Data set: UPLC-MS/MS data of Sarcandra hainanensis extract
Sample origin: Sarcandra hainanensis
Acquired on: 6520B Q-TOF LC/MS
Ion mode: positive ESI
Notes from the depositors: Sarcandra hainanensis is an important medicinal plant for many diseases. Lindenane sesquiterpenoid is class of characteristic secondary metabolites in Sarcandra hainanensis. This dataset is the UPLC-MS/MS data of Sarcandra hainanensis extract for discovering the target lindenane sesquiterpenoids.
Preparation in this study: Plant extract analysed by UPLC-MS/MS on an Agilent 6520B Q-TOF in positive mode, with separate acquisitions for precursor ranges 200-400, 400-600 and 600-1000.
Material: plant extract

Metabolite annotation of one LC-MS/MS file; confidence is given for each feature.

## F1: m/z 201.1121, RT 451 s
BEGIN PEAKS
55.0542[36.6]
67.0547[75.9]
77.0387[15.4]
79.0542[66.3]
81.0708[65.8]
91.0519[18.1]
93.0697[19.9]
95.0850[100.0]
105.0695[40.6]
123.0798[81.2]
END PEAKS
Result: Ion C10H17O4+, likely [M+H]+ of C10H16O4; structure open. Estimated probability 0.75.

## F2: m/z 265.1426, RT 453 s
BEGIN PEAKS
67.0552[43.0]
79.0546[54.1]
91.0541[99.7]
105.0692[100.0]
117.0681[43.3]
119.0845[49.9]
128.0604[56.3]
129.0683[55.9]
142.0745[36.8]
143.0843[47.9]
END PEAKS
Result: Ion C15H21O4+, likely [M+H]+ of C15H20O4; structure open. Estimated probability 0.97.
Structure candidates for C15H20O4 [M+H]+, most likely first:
0.28 C=C1C(=O)OCC1CC=C(C)CC1CC(C)C(=O)O1
0.72 something else

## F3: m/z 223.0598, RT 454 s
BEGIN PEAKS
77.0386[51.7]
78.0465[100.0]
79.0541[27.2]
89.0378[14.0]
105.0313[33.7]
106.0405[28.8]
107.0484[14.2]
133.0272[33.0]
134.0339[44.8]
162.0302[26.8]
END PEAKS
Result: Putatively Isofraxidin (C11H10O5, [M+H]+): O=c1ccc2cc(OC)c(O)c(OC)c2o1 Alternative with the same formula: Fraxidin (COc1cc2ccc(=O)oc2c(O)c1OC).

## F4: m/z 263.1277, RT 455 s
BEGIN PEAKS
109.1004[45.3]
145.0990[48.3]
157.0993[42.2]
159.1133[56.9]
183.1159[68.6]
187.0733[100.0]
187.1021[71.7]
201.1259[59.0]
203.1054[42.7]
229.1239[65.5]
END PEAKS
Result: Ion formula C15H19O4+; adduct and structure open. Estimated probability 1.00.

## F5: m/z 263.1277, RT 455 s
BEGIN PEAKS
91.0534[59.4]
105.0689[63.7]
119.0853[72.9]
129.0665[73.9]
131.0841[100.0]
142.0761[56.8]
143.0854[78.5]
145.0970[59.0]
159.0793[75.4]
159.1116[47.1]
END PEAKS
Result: Ion C15H19O4+, likely [M+H]+ of C15H18O4; structure open. Estimated probability 0.80.

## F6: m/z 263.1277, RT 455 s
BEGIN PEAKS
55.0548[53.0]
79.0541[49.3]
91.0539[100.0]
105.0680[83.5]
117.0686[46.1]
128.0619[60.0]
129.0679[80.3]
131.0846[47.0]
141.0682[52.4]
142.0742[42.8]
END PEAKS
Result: Ion C15H19O4+, likely [M+H]+ of C15H18O4; structure open. Likely class: Prenol lipids. Estimated probability 0.94.

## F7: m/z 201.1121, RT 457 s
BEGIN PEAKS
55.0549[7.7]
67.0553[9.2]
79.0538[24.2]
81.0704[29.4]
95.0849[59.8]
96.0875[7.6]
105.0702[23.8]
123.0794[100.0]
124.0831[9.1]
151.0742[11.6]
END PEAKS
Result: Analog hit: 10-Methoxy-10-oxodecanoic acid | COC(=O)CCCCCCCCC(=O)O | [M+H]+ | delta -16.0313 | -CH4. Likely C10H16O4, observed as [M+H]+. Treat the relationship as a lead only.

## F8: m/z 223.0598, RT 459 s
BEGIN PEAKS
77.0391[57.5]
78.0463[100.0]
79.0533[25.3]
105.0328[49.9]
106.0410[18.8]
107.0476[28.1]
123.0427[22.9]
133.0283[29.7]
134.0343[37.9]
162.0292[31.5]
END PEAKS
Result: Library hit: Isofraxidin; C11H10O5; [M+H]+; COc1cc2ccc(=O)oc2c(OC)c1O. The spectrum does not separate it from Fraxidin (COc1cc2ccc(=O)oc2c(O)c1OC). Class: Phenylpropanoids and polyketides / Coumarins and derivatives.

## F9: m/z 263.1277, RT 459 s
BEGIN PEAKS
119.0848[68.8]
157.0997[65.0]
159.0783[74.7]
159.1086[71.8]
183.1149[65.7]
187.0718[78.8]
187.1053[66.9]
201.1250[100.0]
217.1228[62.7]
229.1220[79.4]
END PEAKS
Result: Ion formula C15H19O4+; adduct and structure open. Estimated probability 1.00.

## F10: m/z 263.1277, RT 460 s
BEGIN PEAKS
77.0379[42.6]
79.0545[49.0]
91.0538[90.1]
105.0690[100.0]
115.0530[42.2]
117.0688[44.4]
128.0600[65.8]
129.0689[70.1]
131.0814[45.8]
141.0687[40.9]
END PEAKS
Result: Ion C15H19O4+, likely [M+H]+ of C15H18O4; structure open. Likely class: Prenol lipids. Estimated probability 0.94.

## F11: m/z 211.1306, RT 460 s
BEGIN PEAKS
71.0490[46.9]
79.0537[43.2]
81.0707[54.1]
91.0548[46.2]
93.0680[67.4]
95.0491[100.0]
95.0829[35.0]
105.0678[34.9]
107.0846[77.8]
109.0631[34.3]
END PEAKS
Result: Ion C12H19O3+, likely [M+H]+ of C12H18O3; structure open. Estimated probability 0.84.
Structure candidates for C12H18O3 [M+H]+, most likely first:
0.20 Jasmonic acid, CCC=CCC1C(=O)CCC1CC(=O)O
0.80 something else

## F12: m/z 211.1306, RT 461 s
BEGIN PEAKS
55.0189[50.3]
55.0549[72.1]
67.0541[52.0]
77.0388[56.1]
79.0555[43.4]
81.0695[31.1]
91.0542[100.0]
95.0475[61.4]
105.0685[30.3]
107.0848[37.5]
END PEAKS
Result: Ion C12H19O3+, likely [M+H]+ of C12H18O3; structure open. Estimated probability 0.91.

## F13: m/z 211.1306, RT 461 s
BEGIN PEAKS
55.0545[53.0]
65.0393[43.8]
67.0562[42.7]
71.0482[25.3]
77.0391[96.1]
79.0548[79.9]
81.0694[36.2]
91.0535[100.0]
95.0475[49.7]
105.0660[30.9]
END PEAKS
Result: Ion C12H19O3+, likely [M+H]+ of C12H18O3; structure open. Estimated probability 0.91.

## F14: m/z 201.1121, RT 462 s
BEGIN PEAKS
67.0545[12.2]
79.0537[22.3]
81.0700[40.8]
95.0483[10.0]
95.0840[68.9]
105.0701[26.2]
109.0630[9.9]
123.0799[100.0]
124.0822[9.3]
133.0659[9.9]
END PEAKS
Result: Ion C10H17O4+, likely [M+H]+ of C10H16O4; structure open. Estimated probability 0.82.

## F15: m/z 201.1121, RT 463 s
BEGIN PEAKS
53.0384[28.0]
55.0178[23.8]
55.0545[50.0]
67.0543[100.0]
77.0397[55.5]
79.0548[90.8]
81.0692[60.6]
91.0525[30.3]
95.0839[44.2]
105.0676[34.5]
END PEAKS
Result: Ion C10H17O4+, likely [M+H]+ of C10H16O4; structure open. Estimated probability 0.73.

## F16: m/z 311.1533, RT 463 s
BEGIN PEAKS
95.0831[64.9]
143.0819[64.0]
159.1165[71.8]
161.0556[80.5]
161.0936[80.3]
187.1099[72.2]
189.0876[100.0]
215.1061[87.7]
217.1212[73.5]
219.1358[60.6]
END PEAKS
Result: No confident match or formula.

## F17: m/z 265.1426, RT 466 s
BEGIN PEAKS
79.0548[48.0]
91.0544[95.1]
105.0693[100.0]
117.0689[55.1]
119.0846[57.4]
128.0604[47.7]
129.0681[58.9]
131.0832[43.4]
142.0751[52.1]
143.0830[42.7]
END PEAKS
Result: Ion C15H21O4+, likely [M+H]+ of C15H20O4; structure open. Likely class: Prenol lipids. Estimated probability 0.96.
Structure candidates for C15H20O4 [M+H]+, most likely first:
0.28 C=C1C(=O)OCC1CC=C(C)CC1CC(C)C(=O)O1
0.72 something else

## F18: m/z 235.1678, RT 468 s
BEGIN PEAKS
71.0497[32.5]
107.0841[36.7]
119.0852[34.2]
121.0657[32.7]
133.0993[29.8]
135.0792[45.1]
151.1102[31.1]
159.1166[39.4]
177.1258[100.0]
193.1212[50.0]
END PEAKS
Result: Ion C15H23O2+, likely [M+H]+ of C15H22O2; structure open. Estimated probability 0.82.
Structure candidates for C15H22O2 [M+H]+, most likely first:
0.25 Curcumenone, CC(=O)CCC1C2CC(=C(C)C)C(=O)CC12C
0.75 something else

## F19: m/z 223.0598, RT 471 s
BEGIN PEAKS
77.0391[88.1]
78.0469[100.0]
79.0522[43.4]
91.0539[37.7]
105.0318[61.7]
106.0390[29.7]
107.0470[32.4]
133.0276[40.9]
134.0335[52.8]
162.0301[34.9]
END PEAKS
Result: Formula C11H10O5, ion [M+H]+. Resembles Isofraxidin (COc1cc2ccc(=O)oc2c(OC)c1O) but not peak for peak; possibly an isomer. The isomer Fraxidin (COc1cc2ccc(=O)oc2c(O)c1OC) fits about as well. (Coumarins and derivatives)

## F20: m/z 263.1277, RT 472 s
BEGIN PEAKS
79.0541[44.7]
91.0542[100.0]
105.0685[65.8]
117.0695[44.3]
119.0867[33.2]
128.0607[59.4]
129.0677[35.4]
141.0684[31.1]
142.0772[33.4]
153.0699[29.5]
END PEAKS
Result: Ion C15H19O4+, likely [M+H]+ of C15H18O4; structure open. Estimated probability 0.95.

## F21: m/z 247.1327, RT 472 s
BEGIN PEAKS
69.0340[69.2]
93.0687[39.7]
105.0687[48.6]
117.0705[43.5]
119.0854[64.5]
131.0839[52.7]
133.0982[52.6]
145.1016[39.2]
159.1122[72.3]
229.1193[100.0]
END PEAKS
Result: Ion formula C15H19O3+; adduct and structure open. Estimated probability 0.99.
Structure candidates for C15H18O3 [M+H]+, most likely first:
0.15 7alpha-Hydroxydehydrocostus lactone, C=C1CCC2(O)C(=C)C(=O)OC2C2C(=C)CCC12
0.85 something else

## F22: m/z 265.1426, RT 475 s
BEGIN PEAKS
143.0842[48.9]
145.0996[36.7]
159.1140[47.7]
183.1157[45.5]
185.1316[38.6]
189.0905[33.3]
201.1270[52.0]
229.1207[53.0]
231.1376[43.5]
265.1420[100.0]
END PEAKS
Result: Ion formula C15H21O4+; adduct and structure open. Likely class: Prenol lipids. Estimated probability 0.99.

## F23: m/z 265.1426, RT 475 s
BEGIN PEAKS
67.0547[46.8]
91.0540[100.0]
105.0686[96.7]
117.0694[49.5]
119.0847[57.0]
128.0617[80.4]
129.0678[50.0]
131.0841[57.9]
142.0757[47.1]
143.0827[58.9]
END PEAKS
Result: Ion C15H21O4+, likely [M+H]+ of C15H20O4; structure open. Likely class: Prenol lipids. Estimated probability 0.97.
Structure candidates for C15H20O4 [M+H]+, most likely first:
0.28 C=C1C(=O)OCC1CC=C(C)CC1CC(C)C(=O)O1
0.72 something else

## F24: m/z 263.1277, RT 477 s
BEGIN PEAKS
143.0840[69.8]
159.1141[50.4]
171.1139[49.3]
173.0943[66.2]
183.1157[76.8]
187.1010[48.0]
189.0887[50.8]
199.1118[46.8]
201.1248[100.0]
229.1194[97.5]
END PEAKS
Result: Ion formula C15H19O4+; adduct and structure open. Estimated probability 1.00.

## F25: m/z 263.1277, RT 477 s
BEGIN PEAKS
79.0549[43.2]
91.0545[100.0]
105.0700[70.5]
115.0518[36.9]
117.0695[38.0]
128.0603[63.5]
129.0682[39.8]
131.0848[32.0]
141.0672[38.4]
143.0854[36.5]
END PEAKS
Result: Ion formula C15H19O4+; adduct and structure open. Likely class: Prenol lipids. Estimated probability 1.00.

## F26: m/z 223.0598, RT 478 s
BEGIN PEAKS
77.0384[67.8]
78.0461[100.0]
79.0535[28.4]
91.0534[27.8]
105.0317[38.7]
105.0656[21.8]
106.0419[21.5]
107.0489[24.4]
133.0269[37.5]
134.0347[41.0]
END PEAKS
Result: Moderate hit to Isofraxidin, COc1cc2ccc(=O)oc2c(OC)c1O; C11H10O5 as [M+H]+. The formula is firmer than the structure. The spectrum does not separate it from Fraxidin (COc1cc2ccc(=O)oc2c(O)c1OC).

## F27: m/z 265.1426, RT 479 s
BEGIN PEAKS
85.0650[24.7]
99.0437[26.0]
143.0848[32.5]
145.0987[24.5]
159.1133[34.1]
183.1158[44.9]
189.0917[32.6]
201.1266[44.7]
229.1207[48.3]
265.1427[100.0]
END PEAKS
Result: Ion formula C15H21O4+; adduct and structure open. Likely class: Prenol lipids. Estimated probability 1.00.

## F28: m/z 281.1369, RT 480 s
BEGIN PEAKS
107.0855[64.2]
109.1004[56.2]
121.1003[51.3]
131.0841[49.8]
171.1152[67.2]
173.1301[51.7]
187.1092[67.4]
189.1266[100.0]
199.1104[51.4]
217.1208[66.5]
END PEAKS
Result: Ion C15H21O5+, likely [M+H]+ of C15H20O5; structure open. Estimated probability 0.71.

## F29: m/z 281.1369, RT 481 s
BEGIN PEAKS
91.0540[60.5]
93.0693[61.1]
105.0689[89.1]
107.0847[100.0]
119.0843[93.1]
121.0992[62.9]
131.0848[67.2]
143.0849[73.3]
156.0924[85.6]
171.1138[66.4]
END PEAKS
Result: Ion C15H21O5+, likely [M+H]+ of C15H20O5; structure open. Estimated probability 0.96.
Structure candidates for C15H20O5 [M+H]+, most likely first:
0.20 Phaseic acid, CC(C=CC1(O)C2(C)COC1(C)CC(=O)C2)=CC(=O)O
0.80 something else

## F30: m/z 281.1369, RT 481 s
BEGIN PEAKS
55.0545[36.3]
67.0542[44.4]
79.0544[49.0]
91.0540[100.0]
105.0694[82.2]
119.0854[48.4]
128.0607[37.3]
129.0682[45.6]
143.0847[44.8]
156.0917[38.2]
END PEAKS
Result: Ion C15H21O5+, likely [M+H]+ of C15H20O5; structure open. Likely class: Prenol lipids. Estimated probability 0.96.
Structure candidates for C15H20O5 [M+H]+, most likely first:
0.18 Artemisitene, C=C1C(=O)OC2OC3(C)CCC4C(C)CCC1C24OO3
0.82 something else

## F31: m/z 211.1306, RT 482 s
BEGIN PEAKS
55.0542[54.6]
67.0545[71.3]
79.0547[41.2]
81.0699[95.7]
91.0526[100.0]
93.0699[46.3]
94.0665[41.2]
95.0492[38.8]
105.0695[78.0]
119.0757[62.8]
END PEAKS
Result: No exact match. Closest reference: Dodecanedioic acid, O=C(O)CCCCCCCCCCC(=O)O ([M+H-H2O]+ 213.1485), shifted by -2.0157 (-H2). Ion formula C12H19O3+. The formula is firmer than the structure.

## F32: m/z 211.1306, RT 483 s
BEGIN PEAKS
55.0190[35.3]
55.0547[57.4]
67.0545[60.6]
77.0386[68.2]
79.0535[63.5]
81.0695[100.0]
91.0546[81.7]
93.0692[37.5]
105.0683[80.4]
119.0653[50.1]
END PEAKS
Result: Ion C12H19O3+, likely [M+H]+ of C12H18O3; structure open. Estimated probability 0.93.

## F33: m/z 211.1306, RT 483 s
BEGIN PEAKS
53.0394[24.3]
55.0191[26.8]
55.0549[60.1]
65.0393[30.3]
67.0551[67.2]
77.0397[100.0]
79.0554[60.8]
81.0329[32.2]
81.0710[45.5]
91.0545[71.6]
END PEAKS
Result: Ion C12H19O3+, likely [M+H]+ of C12H18O3; structure open. Estimated probability 0.94.

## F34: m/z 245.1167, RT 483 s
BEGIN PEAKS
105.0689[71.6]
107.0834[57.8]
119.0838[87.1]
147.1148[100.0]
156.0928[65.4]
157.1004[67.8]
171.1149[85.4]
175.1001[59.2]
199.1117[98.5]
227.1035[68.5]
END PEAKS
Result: Ion formula C15H17O3+; adduct and structure open. Estimated probability 1.00.

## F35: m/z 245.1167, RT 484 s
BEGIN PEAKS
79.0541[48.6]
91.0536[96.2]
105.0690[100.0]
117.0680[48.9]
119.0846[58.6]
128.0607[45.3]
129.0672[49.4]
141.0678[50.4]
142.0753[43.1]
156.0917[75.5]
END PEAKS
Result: Ion formula C15H17O3+; adduct and structure open. Estimated probability 0.99.

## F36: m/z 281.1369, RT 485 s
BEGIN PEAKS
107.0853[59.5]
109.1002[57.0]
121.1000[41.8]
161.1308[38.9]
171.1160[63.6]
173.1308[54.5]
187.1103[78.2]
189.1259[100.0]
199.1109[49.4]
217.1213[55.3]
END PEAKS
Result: Ion C15H21O5+, likely [M+H]+ of C15H20O5; structure open. Estimated probability 0.71.

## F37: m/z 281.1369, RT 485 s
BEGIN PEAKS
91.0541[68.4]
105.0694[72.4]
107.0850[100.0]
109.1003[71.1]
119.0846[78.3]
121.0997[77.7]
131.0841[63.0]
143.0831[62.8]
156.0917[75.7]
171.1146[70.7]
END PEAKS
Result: Ion C15H21O5+, likely [M+H]+ of C15H20O5; structure open. Likely class: Prenol lipids. Estimated probability 0.97.

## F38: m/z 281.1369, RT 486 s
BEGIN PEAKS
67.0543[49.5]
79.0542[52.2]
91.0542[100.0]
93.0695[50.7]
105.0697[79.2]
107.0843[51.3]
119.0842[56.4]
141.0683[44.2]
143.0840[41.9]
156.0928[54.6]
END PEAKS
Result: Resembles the [M+H]+ spectrum of 3-methylidene-4-[(E)-3-methyl-4-(4-methyl-5-oxooxolan-2-yl)but-2-enyl]oxolan-2-one (C=C1C(=O)OCC1CC=C(C)CC1CC(C)C(=O)O1, m/z 265.1434); the precursor differs by +O. Ion C15H21O5+, neutral C15H20O5. The formula is firmer than the structure.
